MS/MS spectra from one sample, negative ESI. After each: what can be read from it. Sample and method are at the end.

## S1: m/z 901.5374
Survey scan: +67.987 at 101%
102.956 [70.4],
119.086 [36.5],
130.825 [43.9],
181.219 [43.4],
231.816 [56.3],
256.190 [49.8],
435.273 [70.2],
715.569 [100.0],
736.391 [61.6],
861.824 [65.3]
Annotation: Unknown. Observed at 447 s. Energy setting: 35.

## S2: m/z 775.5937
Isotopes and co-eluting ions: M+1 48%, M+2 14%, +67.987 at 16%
168.042 [14.8] [C4H11NO4P-],
715.572 [100.0] [C40H80N2O6P- (loss of C2H4O2)]
Annotation: Lipid SM 36:1;O2 (C41H83N2O6P, [M+HCOO]-); chains and positions are not fixed. Observed at 449 s. Energy setting: 35.

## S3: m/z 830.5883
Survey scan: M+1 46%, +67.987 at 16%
112.985 [4.3],
281.247 [76.9] [C18H33O2-],
282.250 [45.2],
770.562 [6.7] [C43H81NO8P- (loss of C2H4O2)],
771.569 [100.0]
Annotation: Lipid: PC 18:1_18:1 (C44H84NO8P, [M+HCOO]-). Observed at 450 s. Energy setting: 35.

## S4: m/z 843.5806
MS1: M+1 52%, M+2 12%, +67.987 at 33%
93.976 [9.7],
112.985 [100.0] [C2H2NaO4-],
122.943 [16.7],
139.182 [14.0],
322.299 [18.4],
370.955 [21.6],
463.566 [17.9],
496.608 [16.8],
524.061 [19.5],
715.572 [70.6],
783.569 [18.4]
Annotation: Ion formula C43H85N2NaO10P-; adduct and structure open. Another ion of the same compound would help confirm this. Observed at 451 s. Energy setting: 35.

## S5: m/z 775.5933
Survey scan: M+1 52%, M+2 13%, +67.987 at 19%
168.042 [14.3] [C4H11NO4P-],
597.384 [3.1],
715.572 [100.0] [C40H80N2O6P- (loss of C2H4O2)]
Annotation: [M+HCOO]- of SM 36:1;O2, C41H83N2O6P (rule-based lipid annotation). Only the total of carbons and double bonds is known. Observed at 453 s. Energy setting: 35.

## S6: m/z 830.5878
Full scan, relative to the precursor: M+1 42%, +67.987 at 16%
281.247 [100.0] [C18H33O2-],
506.323 [4.5] [C25H49NO7P-],
770.566 [93.2] [C43H81NO8P- (loss of C2H4O2)],
794.556 [3.4]
Annotation: phosphatidylcholine; PC 18:1_18:1; C44H84NO8P; [M+HCOO]-. Double-bond positions are not determined. Observed at 454 s. Energy setting: 35.

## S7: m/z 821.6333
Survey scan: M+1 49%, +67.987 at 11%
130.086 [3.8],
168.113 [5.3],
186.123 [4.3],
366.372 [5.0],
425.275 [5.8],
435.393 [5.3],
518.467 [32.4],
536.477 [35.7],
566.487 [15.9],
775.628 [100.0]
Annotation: Unassigned. Observed at 454 s. Energy setting: 35.

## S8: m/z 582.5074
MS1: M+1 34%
84.980 [5.0],
94.901 [5.2],
110.961 [5.2],
111.063 [5.7],
174.955 [19.6],
179.209 [5.7],
214.267 [5.1],
234.286 [4.8],
242.942 [8.6],
263.236 [5.1] [C18H31O-],
280.263 [27.8] [C18H34NO-],
406.823 [6.3],
506.492 [8.0] [C33H64NO2- (loss of C2H4O3)],
536.503 [100.0] [C34H66NO3- (loss of CH2O2)]
Annotation: Ion formula C35H68NO5-; adduct and structure open. Likely class: Sphingolipids. Observed at 454 s. Energy setting: 35.

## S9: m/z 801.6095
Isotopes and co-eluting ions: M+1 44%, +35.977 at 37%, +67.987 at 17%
100.933 [3.1],
168.042 [15.8] [C4H11NO4P-],
217.039 [3.5],
244.837 [3.3],
264.271 [3.1],
265.949 [3.5],
285.830 [3.3],
340.744 [3.5],
443.207 [3.2],
496.767 [3.6],
741.588 [100.0] [C42H82N2O6P- (loss of C2H4O2)]
Annotation: sphingomyelin; SM 38:2;O2; C43H85N2O6P; [M+HCOO]-. Observed at 457 s. Energy setting: 35.

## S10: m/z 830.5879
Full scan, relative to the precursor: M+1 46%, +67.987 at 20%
108.131 [3.3],
122.883 [5.3],
231.846 [5.1],
246.792 [5.8],
279.232 [6.7] [C18H31O2-],
281.247 [100.0] [C18H33O2-],
283.262 [7.6] [C18H35O2-],
311.902 [5.1],
366.393 [5.6],
401.375 [5.0] [C28H49O-],
549.361 [5.7],
679.437 [6.6],
770.567 [98.6] [C43H81NO8P- (loss of C2H4O2)]
Annotation: PC 18:1_18:1, C44H84NO8P, [M+HCOO]-; phosphatidylcholine by its class-specific fragments. Double-bond positions are not determined. Observed at 458 s. Energy setting: 35.

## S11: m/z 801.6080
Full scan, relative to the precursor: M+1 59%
123.097 [6.4],
168.042 [14.5] [C4H11NO4P-],
251.197 [8.6] [C11H27N2O4-],
267.320 [10.8],
270.152 [8.7],
389.792 [9.2],
408.126 [10.2],
428.195 [9.9],
623.904 [10.7],
725.472 [10.4],
741.588 [100.0] [C42H82N2O6P- (loss of C2H4O2)]
Annotation: sphingomyelin; SM 38:2;O2; C43H85N2O6P; [M+HCOO]-. Observed at 460 s. Energy setting: 35.

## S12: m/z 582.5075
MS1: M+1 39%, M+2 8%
237.221 [12.2] [C16H29O-],
254.248 [5.1] [C16H32NO-],
255.232 [3.8],
263.237 [4.5] [C18H31O-],
280.263 [23.9] [C18H34NO-],
296.258 [3.4],
488.482 [4.3] [C33H62NO- (loss of C2H6O4)],
506.492 [5.7] [C33H64NO2- (loss of C2H4O3)],
536.502 [100.0] [C34H66NO3- (loss of CH2O2)]
Annotation: Ion formula C35H68NO5-; adduct and structure open. Likely class: Sphingolipids. Observed at 461 s. Energy setting: 35.

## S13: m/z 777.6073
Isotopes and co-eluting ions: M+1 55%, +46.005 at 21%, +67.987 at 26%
168.042 [15.4] [C4H11NO4P-],
369.748 [3.3],
444.300 [3.1],
462.980 [3.1],
717.588 [100.0] [C40H82N2O6P- (loss of C2H4O2)]
Annotation: SM 36:0;O2, C41H85N2O6P, [M+HCOO]-; sphingomyelin by its class-specific fragments. Sum composition; the individual chains are not resolved. Observed at 464 s. Energy setting: 35.

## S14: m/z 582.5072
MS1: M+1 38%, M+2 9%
237.221 [7.5] [C16H29O-],
238.224 [5.1],
280.263 [10.2] [C18H34NO-],
281.266 [12.0],
296.258 [3.2],
505.480 [3.7],
507.495 [4.6],
536.501 [3.3],
537.506 [100.0]
Annotation: Ion formula C35H68NO5-; adduct and structure open. Observed at 467 s. Energy setting: 35.

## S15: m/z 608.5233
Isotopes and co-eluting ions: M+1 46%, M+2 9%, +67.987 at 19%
235.206 [3.6],
263.236 [4.3] [C18H31O-],
265.253 [3.7],
306.279 [13.1] [C20H36NO-],
308.294 [13.4] [C20H38NO-],
514.495 [3.8],
532.508 [5.7] [C35H66NO2- (loss of C2H4O3)],
562.518 [100.0] [C36H68NO3- (loss of CH2O2)],
562.569 [3.2]
Annotation: Ion formula C37H70NO5-; adduct and structure open. Observed at 468 s. Energy setting: 35.

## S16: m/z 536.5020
77.005 [5.3],
83.902 [4.9],
90.874 [5.6],
112.985 [5.7],
153.935 [5.3],
255.231 [100.0] [C16H31O2-],
281.247 [19.0] [C18H33O2-],
299.257 [13.8] [C18H35O3-]
Annotation: Lipid Cer 34:1;O2 (C34H67NO3, [M-H]-); chains and positions are not fixed. Another ion of the same compound would help confirm this. Observed at 469 s. Energy setting: 35.

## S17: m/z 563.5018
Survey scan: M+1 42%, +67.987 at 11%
100.933 [5.4],
158.975 [3.3],
281.221 [3.0],
281.247 [100.0] [C18H33O2-],
299.258 [16.8] [C18H35O3-],
563.503 [67.9] [C36H67O4- (precursor)]
Annotation: Ion formula C36H67O4-; adduct and structure open. Likely class: Fatty Acyls. Observed at 469 s. Energy setting: 35.

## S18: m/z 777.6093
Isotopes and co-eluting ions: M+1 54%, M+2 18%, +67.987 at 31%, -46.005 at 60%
168.042 [16.3] [C4H11NO4P-],
182.806 [4.1],
182.893 [3.2],
204.193 [3.5],
291.074 [3.4],
572.170 [4.0],
599.487 [6.7],
625.378 [3.5],
660.644 [3.8],
717.588 [100.0] [C40H82N2O6P- (loss of C2H4O2)],
731.585 [4.6]
Annotation: sphingomyelin; SM 36:0;O2; C41H85N2O6P; [M+HCOO]-. Only the total of carbons and double bonds is known. Observed at 470 s. Energy setting: 35.

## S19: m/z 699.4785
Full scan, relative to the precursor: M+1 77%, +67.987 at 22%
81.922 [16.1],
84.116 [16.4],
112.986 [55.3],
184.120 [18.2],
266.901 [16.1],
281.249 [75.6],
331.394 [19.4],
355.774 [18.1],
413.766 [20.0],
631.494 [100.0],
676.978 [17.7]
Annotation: No annotation. Observed at 470 s. Energy setting: 35.

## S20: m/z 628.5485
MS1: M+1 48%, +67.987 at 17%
239.237 [7.0] [C16H31O-],
253.253 [3.2],
288.936 [3.2],
550.133 [3.1],
564.535 [4.0],
582.544 [100.0] [C36H72NO4- (loss of CH2O2)]
Annotation: Ion formula C37H74NO6-; adduct and structure open. Likely class: Sphingolipids. Observed at 471 s. Energy setting: 35.

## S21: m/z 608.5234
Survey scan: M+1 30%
224.856 [3.5],
231.114 [3.4],
237.221 [7.0] [C16H29O-],
263.237 [5.5] [C18H31O-],
270.802 [3.2],
306.278 [17.4] [C20H36NO-],
308.294 [11.2] [C20H38NO-],
408.276 [3.4],
514.495 [5.2] [C35H64NO- (loss of C2H6O4)],
532.511 [6.3] [C35H66NO2- (loss of C2H4O3)],
562.518 [100.0] [C36H68NO3- (loss of CH2O2)],
586.277 [3.2]
Annotation: Ion formula C37H70NO5-; adduct and structure open. Observed at 474 s. Energy setting: 35.

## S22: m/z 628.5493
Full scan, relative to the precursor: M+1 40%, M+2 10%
239.237 [4.4] [C16H31O-],
387.386 [3.4],
582.544 [100.0] [C36H72NO4- (loss of CH2O2)]
Annotation: Ion formula C37H74NO6-; adduct and structure open. Likely class: Sphingolipids. Observed at 474 s. Energy setting: 35.

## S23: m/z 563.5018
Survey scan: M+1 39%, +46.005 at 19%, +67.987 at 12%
281.247 [100.0] [C18H33O2-],
299.257 [13.5] [C18H35O3-],
563.502 [57.8] [C36H67O4- (precursor)]
Annotation: Ion formula C36H67O4-; adduct and structure open. Likely class: Fatty Acyls. Observed at 475 s. Energy setting: 35.

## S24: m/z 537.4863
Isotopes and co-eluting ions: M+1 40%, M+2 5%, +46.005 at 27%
112.985 [4.0],
139.041 [3.3],
255.232 [100.0] [C16H31O2-],
281.247 [23.4] [C18H33O2-],
299.258 [18.7] [C18H35O3-],
467.048 [3.1],
469.937 [3.2],
537.487 [59.5] [C34H65O4- (precursor)]
Annotation: Ion formula C34H65O4-; adduct and structure open. Observed at 475 s. Energy setting: 35.

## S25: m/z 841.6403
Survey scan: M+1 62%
99.854 [4.8],
123.134 [6.5],
143.028 [6.2],
333.065 [7.3],
384.382 [10.1] [C24H50NO2-],
436.187 [8.5],
634.962 [12.0],
777.549 [14.0],
781.620 [100.0] [C45H86N2O6P- (loss of C2H4O2)],
795.560 [35.8]
Annotation: Lipid SM 41:3;O2 (C46H89N2O6P, [M+HCOO]-); chains and positions are not fixed. Observed at 476 s. Energy setting: 35.

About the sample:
Organism or sample type: Homo sapiens
MS platform: Obitrap ID-X Tribrid
Sample metadata: clinical group: deceased body donor; material: tibial bone; method: HILIC, negative ESI, metabolomics; time: 834 days post-mortem; decomposition stage: Skeletonised
Project: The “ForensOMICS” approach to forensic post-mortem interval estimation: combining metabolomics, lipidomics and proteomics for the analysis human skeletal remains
